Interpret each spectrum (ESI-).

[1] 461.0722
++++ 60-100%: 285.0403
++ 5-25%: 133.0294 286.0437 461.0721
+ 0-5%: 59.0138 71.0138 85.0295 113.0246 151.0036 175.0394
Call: Level 2: Luteolin 7-glucuronide | C21H18O12 | [M-H]- | O=C(O)C1OC(Oc2cc(O)c3c(=O)cc(-c4ccc(O)c(O)c4)oc3c2)C(O)C(O)C1O Ambiguous: Luteolin 3'-o-glucuronide (O=C(O)C1OC(Oc2cc(-c3cc(=O)c4c(O)cc(O)cc4o3)ccc2O)C(O)C(O)C1O) fits too. Collision energy 27.5.
Annotated peaks: 59.0138 C2H3O2- | 71.0138 C3H3O2- | 85.0295 C4H5O2- | 113.0246 C5H5O3- | 133.0294 C8H5O2- | 175.0394 C10H7O3- | 285.0403 C15H9O6- | 461.0721 C21H17O12- (precursor)

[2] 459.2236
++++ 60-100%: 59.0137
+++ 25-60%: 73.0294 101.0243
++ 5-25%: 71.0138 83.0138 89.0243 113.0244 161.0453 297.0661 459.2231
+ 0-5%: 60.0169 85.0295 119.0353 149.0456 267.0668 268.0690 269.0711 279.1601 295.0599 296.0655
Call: C22H35O10-; most likely C22H36O10 as [M-H]-. No structure assigned. (p = 0.96). Collision energy 27.5.
Annotated peaks: 59.0137 C2H3O2- | 71.0138 C3H3O2- | 73.0294 C3H5O2- | 83.0138 C4H3O2- | 85.0295 C4H5O2- | 89.0243 C3H5O3- | 101.0243 C4H5O3- | 113.0244 C5H5O3- | 161.0453 C6H9O5- | 459.2231 C22H35O10- (precursor)

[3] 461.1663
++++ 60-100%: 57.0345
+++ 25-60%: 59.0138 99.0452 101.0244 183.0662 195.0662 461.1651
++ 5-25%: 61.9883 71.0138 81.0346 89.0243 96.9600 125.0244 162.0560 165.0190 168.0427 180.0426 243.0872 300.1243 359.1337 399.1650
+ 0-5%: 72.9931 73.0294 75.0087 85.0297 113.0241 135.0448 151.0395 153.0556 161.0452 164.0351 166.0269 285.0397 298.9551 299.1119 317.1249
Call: Ion formula C20H29O12-; adduct and structure open. (p = 1.00). Collision energy 27.5.
Annotated peaks: 57.0345 C3H5O- | 59.0138 C2H3O2- | 71.0138 C3H3O2- | 81.0346 C5H5O- | 89.0243 C3H5O3- | 99.0452 C5H7O2- | 101.0244 C4H5O3- | 125.0244 C6H5O3- | 151.0395 C8H7O3- | 165.0190 C8H5O4- | 180.0426 C9H8O4-• | 183.0662 C9H11O4- | 195.0662 C10H11O4- | 243.0872 C11H15O6- | 399.1650 C19H27O9- (loss of CH2O3) | 461.1651 C20H29O12- (precursor)

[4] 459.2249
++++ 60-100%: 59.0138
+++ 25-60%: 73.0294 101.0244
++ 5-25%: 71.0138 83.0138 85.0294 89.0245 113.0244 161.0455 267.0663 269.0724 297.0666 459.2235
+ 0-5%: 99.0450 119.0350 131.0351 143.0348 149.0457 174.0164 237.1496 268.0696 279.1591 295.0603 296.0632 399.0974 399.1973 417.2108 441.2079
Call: C22H35O10-; most likely C22H36O10 as [M-H]-. No structure assigned. (p = 0.95). Collision energy 27.5.
Annotated peaks: 59.0138 C2H3O2- | 71.0138 C3H3O2- | 73.0294 C3H5O2- | 83.0138 C4H3O2- | 85.0294 C4H5O2- | 89.0245 C3H5O3- | 101.0244 C4H5O3- | 113.0244 C5H5O3- | 119.0350 C4H7O4- | 161.0455 C6H9O5- | 459.2235 C22H35O10- (precursor)

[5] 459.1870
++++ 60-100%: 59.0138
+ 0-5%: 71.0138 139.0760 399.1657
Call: Ion formula C21H31O11-; adduct and structure open. (p = 0.99). Collision energy 27.5.
Annotated peaks: 59.0138 C2H3O2-

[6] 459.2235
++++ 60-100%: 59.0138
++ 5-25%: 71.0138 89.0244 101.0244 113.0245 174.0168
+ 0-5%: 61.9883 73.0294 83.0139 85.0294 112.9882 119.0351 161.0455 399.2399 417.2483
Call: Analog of Geranyl 6-O-alpha-L-arabinofuranosyl-beta-D-glucopyranoside (CC(C)=CCCC(C)=CCOC1OC(COC2OC(CO)C(O)C2O)C(O)C(O)C1O); mass difference +12.0000, +C. Likely C22H36O10, observed as [M-H]-. Treat the relationship as a lead only. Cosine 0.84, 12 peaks. Collision energy 27.5.
Annotated peaks: 59.0138 C2H3O2- | 71.0138 C3H3O2- | 73.0294 C3H5O2- | 83.0139 C4H3O2- | 85.0294 C4H5O2- | 89.0244 C3H5O3- | 101.0244 C4H5O3- | 113.0245 C5H5O3-

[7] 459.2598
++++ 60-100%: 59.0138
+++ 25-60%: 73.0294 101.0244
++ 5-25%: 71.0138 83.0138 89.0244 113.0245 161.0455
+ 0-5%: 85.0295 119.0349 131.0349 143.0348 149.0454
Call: C23H39O9-; most likely C23H40O9 as [M-H]-. No structure assigned. (p = 0.73). Collision energy 27.5.
Annotated peaks: 59.0138 C2H3O2- | 71.0138 C3H3O2- | 73.0294 C3H5O2- | 83.0138 C4H3O2- | 85.0295 C4H5O2- | 89.0244 C3H5O3- | 101.0244 C4H5O3- | 113.0245 C5H5O3- | 161.0455 C6H9O5-

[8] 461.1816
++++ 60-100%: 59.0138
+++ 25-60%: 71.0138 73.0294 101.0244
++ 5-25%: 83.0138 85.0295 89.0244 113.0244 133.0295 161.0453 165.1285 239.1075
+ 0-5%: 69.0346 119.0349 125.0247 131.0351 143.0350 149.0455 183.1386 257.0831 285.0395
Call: C24H29O9-; most likely C24H30O9 as [M-H]-. No structure assigned. (p = 0.84). Collision energy 27.5.
Annotated peaks: 59.0138 C2H3O2- | 71.0138 C3H3O2- | 73.0294 C3H5O2- | 83.0138 C4H3O2- | 85.0295 C4H5O2- | 89.0244 C3H5O3- | 101.0244 C4H5O3- | 113.0244 C5H5O3- | 133.0295 C8H5O2- | 143.0350 C6H7O4- | 161.0453 C6H9O5- | 165.1285 C11H17O- | 183.1386 C11H19O2- | 239.1075 C16H15O2-

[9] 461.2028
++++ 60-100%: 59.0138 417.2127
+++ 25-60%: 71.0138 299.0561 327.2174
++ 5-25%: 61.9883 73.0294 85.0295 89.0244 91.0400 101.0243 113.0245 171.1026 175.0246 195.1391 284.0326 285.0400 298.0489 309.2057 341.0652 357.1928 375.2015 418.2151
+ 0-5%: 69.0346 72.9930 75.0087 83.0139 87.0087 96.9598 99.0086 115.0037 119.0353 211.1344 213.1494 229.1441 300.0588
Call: Ion formula C21H33O11-; adduct and structure open. (p = 1.00). Collision energy 27.5.
Annotated peaks: 59.0138 C2H3O2- | 71.0138 C3H3O2- | 73.0294 C3H5O2- | 83.0139 C4H3O2- | 85.0295 C4H5O2- | 87.0087 C3H3O3- | 89.0244 C3H5O3- | 91.0400 C3H7O3- | 101.0243 C4H5O3- | 113.0245 C5H5O3- | 171.1026 C9H15O3- | 175.0246 C6H7O6- | 195.1391 C12H19O2- | 213.1494 C12H21O3- | 327.2174 C18H31O5- | 357.1928 C18H29O7- | 375.2015 C18H31O8- (loss of C3H2O3) | 417.2127 C20H33O9- (loss of CO2)

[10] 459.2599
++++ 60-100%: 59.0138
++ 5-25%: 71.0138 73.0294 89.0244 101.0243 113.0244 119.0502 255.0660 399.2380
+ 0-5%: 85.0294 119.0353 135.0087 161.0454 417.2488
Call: Ion formula C23H39O9-; adduct and structure open. (p = 0.93). Collision energy 27.5.
Annotated peaks: 59.0138 C2H3O2- | 71.0138 C3H3O2- | 73.0294 C3H5O2- | 85.0294 C4H5O2- | 89.0244 C3H5O3- | 101.0243 C4H5O3- | 113.0244 C5H5O3- | 119.0502 C8H7O- | 399.2380 C21H35O7- (loss of C2H4O2) | 417.2488 C21H37O8- (loss of C2H2O)

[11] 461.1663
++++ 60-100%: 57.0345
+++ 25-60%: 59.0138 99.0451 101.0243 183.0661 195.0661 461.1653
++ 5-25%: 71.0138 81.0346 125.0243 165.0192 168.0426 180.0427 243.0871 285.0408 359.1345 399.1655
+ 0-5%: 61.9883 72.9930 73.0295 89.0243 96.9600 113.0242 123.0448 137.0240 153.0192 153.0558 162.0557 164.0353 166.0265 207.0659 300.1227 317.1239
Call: Ion formula C20H29O12-; adduct and structure open. (p = 1.00). Collision energy 27.5.
Annotated peaks: 57.0345 C3H5O- | 59.0138 C2H3O2- | 71.0138 C3H3O2- | 81.0346 C5H5O- | 99.0451 C5H7O2- | 101.0243 C4H5O3- | 125.0243 C6H5O3- | 165.0192 C8H5O4- | 168.0426 C8H8O4-• | 180.0427 C9H8O4-• | 183.0661 C9H11O4- | 195.0661 C10H11O4- | 243.0871 C11H15O6- | 317.1239 C14H21O8- | 359.1345 C16H23O9- | 399.1655 C19H27O9- (loss of CH2O3) | 461.1653 C20H29O12- (precursor)

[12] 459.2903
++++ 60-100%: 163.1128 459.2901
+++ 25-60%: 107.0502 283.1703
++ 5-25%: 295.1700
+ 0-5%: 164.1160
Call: C31H39O3-; most likely C31H40O3 as [M-H]-. No structure assigned. (p = 1.00). Collision energy 27.5.
Possible structures for C31H40O3 [M-H]- (probability): Cc1cc(Cc2cc(C)cc(C(C)(C)C)c2O)c(O)c(Cc2cc(C)cc(C(C)(C)C)c2O)c1 (0.48) | CCCCc1cc(C)cc(Cc2cc(C)cc(Cc3cc(C)cc(CCCC)c3O)c2O)c1O (0.05) | other (0.47)
Annotated peaks: 107.0502 C7H7O- | 163.1128 C11H15O- | 283.1703 C19H23O2- | 295.1700 C20H23O2- | 459.2901 C31H39O3- (precursor)

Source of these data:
Organism listed for the study: Erythrina variegata
MS platform: Q Exactive
Data set: Reference metabolome of Erythrina variegata, several tissues, redundant spectra removed
